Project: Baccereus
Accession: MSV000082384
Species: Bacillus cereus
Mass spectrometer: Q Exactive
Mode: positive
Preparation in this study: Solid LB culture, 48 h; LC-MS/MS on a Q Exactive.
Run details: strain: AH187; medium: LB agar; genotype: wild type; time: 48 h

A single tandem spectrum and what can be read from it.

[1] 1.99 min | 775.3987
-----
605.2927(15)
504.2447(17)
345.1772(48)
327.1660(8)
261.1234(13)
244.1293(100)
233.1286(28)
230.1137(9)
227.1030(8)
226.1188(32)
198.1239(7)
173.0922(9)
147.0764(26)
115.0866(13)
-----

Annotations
1 (775.3987): C36H55N8O11+; most likely C36H54N8O11 as [M+H]+. No structure assigned. Likely class: Carboxylic acids and derivatives.
Peak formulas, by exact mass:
115.0866 = C5H11N2O+
147.0764 = C5H11N2O3+
173.0922 = C7H13N2O3+
198.1239 = C9H16N3O2+
226.1188 = C10H16N3O3+
227.1030 = C10H15N2O4+
230.1137 = C9H16N3O4+
233.1286 = C13H17N2O2+
244.1293 = C10H18N3O4+
261.1234 = C14H17N2O3+
605.2927 = C28H41N6O9+
